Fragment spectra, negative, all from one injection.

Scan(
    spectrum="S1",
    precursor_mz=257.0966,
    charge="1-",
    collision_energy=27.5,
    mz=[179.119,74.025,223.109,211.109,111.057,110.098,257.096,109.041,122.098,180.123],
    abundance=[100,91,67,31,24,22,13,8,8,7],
    assignment=["C10H15N2O- (loss of CH2O2S)","C2H4NO2- (loss of C9H13NOS)","C11H15N2O3- (loss of H2S)","C10H15N2O3- (loss of CH2S)","C5H7N2O- (loss of C6H10O2S)","C7H12N- (loss of C4H5NO3S)","C11H17N2O3S- (precursor)","C5H5N2O- (loss of C6H12O2S)","C8H12N- (loss of C3H5NO3S)",""]
)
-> Ion C11H17N2O3S-, likely [M-H]- of C11H18N2O3S; structure open. Class: Carboxylic acids and derivatives. Estimated probability 0.96.

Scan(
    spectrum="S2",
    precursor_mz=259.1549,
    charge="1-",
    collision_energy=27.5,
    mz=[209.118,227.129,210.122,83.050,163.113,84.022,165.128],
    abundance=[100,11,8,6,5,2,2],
    assignment=["C12H17O3- (loss of CH6O2)","C12H19O4- (loss of CH4O)","","C5H7O- (loss of C8H16O4)","C11H15O- (loss of C2H8O4)","",""]
)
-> Ion C13H23O5-, likely [M-H]- of C13H24O5; structure open. Estimated probability 0.99.

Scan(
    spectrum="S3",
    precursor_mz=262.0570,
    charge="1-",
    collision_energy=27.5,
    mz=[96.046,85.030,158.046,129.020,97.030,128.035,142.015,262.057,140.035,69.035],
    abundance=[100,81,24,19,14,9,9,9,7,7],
    assignment=["C5H6NO- (loss of C4H6O7)","C4H5O2- (loss of C5H7NO6)","C6H8NO4- (loss of C3H4O4)","C5H5O4- (loss of C4H7NO4)","C5H5O2- (loss of C4H7NO6)","C5H6NO3- (loss of C4H6O5)","C5H4NO4- (loss of C4H8O4)","C9H12NO8- (precursor)","C6H6NO3- (loss of C3H6O5)","C4H5O- (loss of C5H7NO7)"]
)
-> Ion C9H12NO8-, likely [M-H]- of C9H13NO8; structure open. Estimated probability 0.95.
Structure candidates for C9H13NO8 [M-H]-, most likely first: Ascorbalamic acid, O=C(O)C1CC(O)(C2(O)OCC(O)C2O)C(=O)N1: 0.27; O=C1NC(=O)C(C2OC(CO)C(O)C(O)C2O)O1: 0.05; not listed: 0.68

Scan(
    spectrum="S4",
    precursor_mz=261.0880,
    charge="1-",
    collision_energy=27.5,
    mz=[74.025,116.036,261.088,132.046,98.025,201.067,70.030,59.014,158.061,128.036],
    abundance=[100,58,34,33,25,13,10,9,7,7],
    assignment=["C2H4NO2- (loss of C11H9NO2)","C4H6NO3- (loss of C9H7NO)","C13H13N2O4- (precursor)","C8H6NO- (loss of C5H7NO3)","C4H4NO2- (loss of C9H9NO2)","C11H9N2O2- (loss of C2H4O2)","C3H4NO- (loss of C10H9NO3)","C2H3O2-","C10H8NO- (loss of C3H5NO3)","C5H6NO3- (loss of C8H7NO)"]
)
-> The ion is C13H13N2O4-. Estimated probability 1.00.

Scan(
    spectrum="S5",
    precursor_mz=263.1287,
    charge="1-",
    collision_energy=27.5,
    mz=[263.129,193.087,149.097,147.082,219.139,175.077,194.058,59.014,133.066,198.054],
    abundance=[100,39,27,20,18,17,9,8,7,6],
    assignment=["C15H19O4- (precursor)","C11H13O3- (loss of C4H6O)","C10H13O- (loss of C5H6O3)","C10H11O- (loss of C5H8O3)","C14H19O2- (loss of CO2)","C11H11O2- (loss of C4H8O2)","C10H10O4-•","C2H3O2-","C9H9O- (loss of C6H10O3)",""]
)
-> The ion is C15H19O4-. Estimated probability 1.00.

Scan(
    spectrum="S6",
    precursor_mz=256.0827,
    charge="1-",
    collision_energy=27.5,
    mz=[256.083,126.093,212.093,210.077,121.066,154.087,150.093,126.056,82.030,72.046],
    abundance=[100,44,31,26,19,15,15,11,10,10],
    assignment=["C11H14NO6- (precursor)","C7H12NO- (loss of C4H2O5)","C10H14NO4- (loss of CO2)","C10H12NO4- (loss of CH2O2)","C8H9O- (loss of C3H5NO5)","C8H12NO2- (loss of C3H2O4)","C9H12NO- (loss of C2H2O5)","C6H8NO2- (loss of C5H6O4)","C4H4NO- (loss of C7H10O5)","C3H6NO- (loss of C8H8O5)"]
)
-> The ion is C11H14NO6-. Class: Carboxylic acids and derivatives. Estimated probability 1.00.

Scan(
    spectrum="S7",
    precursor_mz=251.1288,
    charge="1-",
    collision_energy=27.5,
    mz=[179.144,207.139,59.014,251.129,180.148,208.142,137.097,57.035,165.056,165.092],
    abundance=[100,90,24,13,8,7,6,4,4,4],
    assignment=["C12H19O- (loss of C2O3)","C13H19O2- (loss of CO2)","","C14H19O4- (precursor)","","","C9H13O- (loss of C5H6O3)","C3H5O- (loss of C11H14O3)","",""]
)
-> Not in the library, but it fragments like 3-HYDROXY-4-(SUCCIN-2-YL)-CARYOLANE delta-LACTONE (CC12CCC3C(CC3(C)C)C3(C1)OC(=O)CC(C(=O)O)C3CC2) offset by -68.0626 = -C5H8. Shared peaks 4, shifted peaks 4. That gives C14H20O4 ([M-H]-). The link is tentative. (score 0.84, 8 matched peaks).

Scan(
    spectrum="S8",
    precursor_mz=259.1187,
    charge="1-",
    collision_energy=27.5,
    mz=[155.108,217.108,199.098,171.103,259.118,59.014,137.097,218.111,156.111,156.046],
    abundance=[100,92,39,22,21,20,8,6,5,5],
    assignment=["C9H15O2- (loss of C3H4O4)","C10H17O5- (loss of C2H2O)","C10H15O4- (loss of C2H4O2)","C9H15O3- (loss of C3H4O3)","C12H19O6- (precursor)","C2H3O2-","C9H13O- (loss of C3H6O5)","","",""]
)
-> The ion is C12H19O6-. Estimated probability 1.00.

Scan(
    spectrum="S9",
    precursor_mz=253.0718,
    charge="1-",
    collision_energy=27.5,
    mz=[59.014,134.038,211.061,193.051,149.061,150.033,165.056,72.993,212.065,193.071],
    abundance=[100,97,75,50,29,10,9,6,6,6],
    assignment=["C2H3O2- (loss of C10H10O4)","C8H6O2-•","C10H11O5- (loss of C2H2O)","C10H9O4- (loss of C2H4O2)","C9H9O2- (loss of C3H4O4)","C8H6O3-•","C9H9O3- (loss of C3H4O3)","C2HO3- (loss of C10H12O3)","",""]
)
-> The ion is C12H13O6-. Class: Phenylpropanoic acids. Estimated probability 1.00.

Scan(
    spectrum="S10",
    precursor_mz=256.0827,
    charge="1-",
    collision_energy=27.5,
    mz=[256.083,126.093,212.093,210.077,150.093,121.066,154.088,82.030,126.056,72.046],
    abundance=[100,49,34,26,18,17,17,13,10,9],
    assignment=["C11H14NO6- (precursor)","C7H12NO- (loss of C4H2O5)","C10H14NO4- (loss of CO2)","C10H12NO4- (loss of CH2O2)","C9H12NO- (loss of C2H2O5)","C8H9O- (loss of C3H5NO5)","C8H12NO2- (loss of C3H2O4)","C4H4NO- (loss of C7H10O5)","C6H8NO2- (loss of C5H6O4)","C3H6NO- (loss of C8H8O5)"]
)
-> The ion is C11H14NO6-. Class: Carboxylic acids and derivatives. Estimated probability 1.00.

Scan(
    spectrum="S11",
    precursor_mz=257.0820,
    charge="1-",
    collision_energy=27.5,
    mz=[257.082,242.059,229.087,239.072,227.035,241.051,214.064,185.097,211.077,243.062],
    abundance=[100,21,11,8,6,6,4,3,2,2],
    assignment=["C15H13O4- (precursor)","C14H10O4-•","C14H13O3- (loss of CO)","C15H11O3- (loss of H2O)","C13H7O4- (loss of C2H6)","C14H9O4- (loss of CH4)","C13H10O3-•","C13H13O- (loss of C2O3)","C14H11O2- (loss of CH2O2)",""]
)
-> The ion is C15H13O4-. Estimated probability 1.00.

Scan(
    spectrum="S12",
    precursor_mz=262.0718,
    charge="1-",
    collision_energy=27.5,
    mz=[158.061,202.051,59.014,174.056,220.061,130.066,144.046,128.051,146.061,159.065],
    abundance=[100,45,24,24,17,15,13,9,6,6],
    assignment=["C10H8NO- (loss of C3H4O4)","C11H8NO3- (loss of C2H4O2)","C2H3O2-","C10H8NO2- (loss of C3H4O3)","C11H10NO4- (loss of C2H2O)","C9H8N- (loss of C4H4O5)","C9H6NO- (loss of C4H6O4)","C9H6N- (loss of C4H6O5)","C9H8NO- (loss of C4H4O4)",""]
)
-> The ion is C13H12NO5-. Estimated probability 1.00.

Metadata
Species named by the depositors: Ziziphus jujuba
Mass spectrometer: Q Exactive
Study: Reference metabolome of Ziziphus jujuba, several tissues, redundant spectra removed
